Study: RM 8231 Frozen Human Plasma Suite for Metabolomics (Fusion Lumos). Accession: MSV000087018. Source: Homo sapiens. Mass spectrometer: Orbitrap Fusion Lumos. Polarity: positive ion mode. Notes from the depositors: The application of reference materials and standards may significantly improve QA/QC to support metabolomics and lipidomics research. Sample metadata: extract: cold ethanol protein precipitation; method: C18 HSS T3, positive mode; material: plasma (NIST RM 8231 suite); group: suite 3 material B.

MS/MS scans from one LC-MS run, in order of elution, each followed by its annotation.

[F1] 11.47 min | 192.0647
strong (>30%): 146.0591 [C9H8NO+]
medium (5-30%): 104.0487 [C7H6N+] 94.0644 [C6H8N+] 132.0436 [C8H6NO+] 174.0539 [C10H8NO2+] 150.0540 [C8H8NO2+] 99.0069 [C4H3O3+] 118.0643 [C8H8N+] 192.0647 [precursor]
weak (<5%): 91.0535 [C7H7+]
Which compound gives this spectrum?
Likely formula C10H9NO3 ([M+H]+, ion C10H10NO3+).

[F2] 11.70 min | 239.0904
strong (>30%): 193.0849 [C11H13O3+] 179.0693 [C10H11O3+]
medium (5-30%): 165.0537 55.0174 [C3H3O+] 147.0795 [C10H11O+] 175.0744 [C11H11O2+] 239.0900 [precursor] 133.0639 [C9H9O+] 91.0535 [C7H7+] 105.0691 [C8H9+]
Best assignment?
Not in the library, but it fragments like 7,8-dihydroxy-3,5,7-trimethyl-8H-isochromen-6-one (CC1=CC2=C(C)C(=O)C(C)(O)C(O)C2=CO1) offset by +15.9949 = +O. (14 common, 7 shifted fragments) Formula C12H14O5, [M+H]+. The link is tentative.

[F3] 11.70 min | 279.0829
strong (>30%): 279.0835 [precursor] 261.0723 [C12H14NaO5+] 81.0692 [C6H9+] 67.0537 [C5H7+] 84.9589 149.0223 [C8H5O3+] 95.0847 [C7H11+]
medium (5-30%): 158.9271 232.9269 57.0695 [C4H9+]
What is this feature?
Likely formula C12H16O6 ([M+Na]+, ion C12H16NaO6+).

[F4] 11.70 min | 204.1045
strong (>30%): 58.9946 [C2H3S+] 100.1113 [C6H14N+] 81.0692 [C6H9+] 55.0538 [C4H7+] 86.9892 [C3H3OS+]
medium (5-30%): 187.0779 [C9H15O2S+] 158.0989 [C8H16NS+] 73.0101 [C3H5S+] 76.0209 [C2H6NS+] 104.9997 [C3H5O2S+]
Best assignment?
The ion is C9H18NO2S+. Class: Carboxylic acids and derivatives.

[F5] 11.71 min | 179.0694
strong (>30%): 105.0692 [C8H9+] 91.0536 [C7H7+] 79.0536 [C6H7+] 179.0695 [precursor] 133.0642 [C9H9O+] 119.0485 [C8H7O+] 103.0536 [C8H7+] 95.0485 [C6H7O+] 69.0330
medium (5-30%): 161.0592 [C10H9O2+]
Identity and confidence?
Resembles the [M+H]+ spectrum of 4-(2-methyl-6-oxopyran-3-yl)butanoic acid (Cc1oc(=O)ccc1CCCC(=O)O, m/z 197.0808); the precursor differs by -H2O. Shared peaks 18, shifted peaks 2. That gives C10H11O3+. The scaffold is a hypothesis. Possibly an in-source product of F2.

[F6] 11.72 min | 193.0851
strong (>30%): 193.0847 [precursor] 165.0535 [C9H9O3+] 55.0174 [C3H3O+] 91.0534 [C7H7+] 147.0793 [C10H11O+] 56.9643 93.0690 [C7H9+] 147.0430 [C9H7O2+] 119.0845 [C9H11+]
medium (5-30%): 69.0328 [C4H5O+]
Annotation?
The ion is C11H13O3+. May be an in-source fragment.

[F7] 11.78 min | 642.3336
strong (>30%): 70.0646 [C4H8N+] 614.3387 112.0861 [C5H10N3+] 237.1336 [C11H17N4O2+] 642.3326 [precursor]
medium (5-30%): 209.1388 [C10H17N4O+] 157.1077 [C6H13N4O+] 155.0806 [C7H11N2O2+] 361.1860 [C19H21N8+] 458.2398
Annotation?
Likely formula C30H43N9O7 ([M+H]+, ion C30H44N9O7+). Class: Carboxylic acids and derivatives.

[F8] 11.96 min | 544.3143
strong (>30%): 229.1536 [C11H21N2O3+] 70.0645 [C4H8N+] 217.1358 [C10H21N2OS+]
medium (5-30%): 245.1308 300.1910 104.0519 [C4H10NS+] 172.1142 [C9H18NS+] 141.1010 [C7H13N2O+]
weak (<5%): 169.0962 [C8H13N2O2+] 316.1674 [C14H26N3O3S+]
What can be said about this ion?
Likely formula C25H45N5O6S ([M+H]+, ion C25H46N5O6S+). Class: Polypeptides.

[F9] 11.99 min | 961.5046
strong (>30%): 175.1183 [C6H15N4O2+] 159.0910 [C10H11N2+] 86.0957 [C5H12N+] 70.0646 [C4H8N+] 130.0643 [C9H8N+] 216.1012 [C13H14NO2+]
medium (5-30%): 316.1290 158.0917 [C6H12N3O2+] 160.0943 159.0758 [C6H11N2O3+]
Annotation?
Likely formula C43H68N12O13 ([M+H]+, ion C43H69N12O13+). Class: Polypeptides.

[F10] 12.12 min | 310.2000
strong (>30%): 85.0277 [C4H5O2+] 123.1160 [C9H15+] 299.0602
medium (5-30%): 183.0906 60.0803 [C3H10N+] 81.0692 [C6H9+] 67.0537 [C5H7+] 283.0291 253.1415 [C14H21O4+] 86.0312
What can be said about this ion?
The ion is C17H28NO4+. Class: Fatty Acyls.

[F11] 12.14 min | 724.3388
strong (>30%): 110.0705 [C5H8N3+]
medium (5-30%): 159.0909 [C10H11N2+] 251.1494 324.1444 [C19H20N2O3+•] 296.1496 [C18H20N2O2+•] 70.0646 [C4H8N+] 86.0957 [C5H12N+] 166.0603 [C7H8N3O2+] 306.1194 [C14H12N9+] 234.1230 [C14H18O3+•]
What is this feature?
Likely formula C34H45N9O9 ([M+H]+, ion C34H46N9O9+).

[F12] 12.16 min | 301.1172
strong (>30%): 85.0276 [C4H5O2+] 255.1118 [C15H15N2O2+]
medium (5-30%): 86.0310 241.0961 [C14H13N2O2+] 227.1166 [C14H15N2O+] 69.0692 [C5H9+] 283.1067 60.0802 [C3H10N+] 242.1459 140.1141
Best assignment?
Likely formula C16H16N2O4 ([M+H]+, ion C16H17N2O4+).
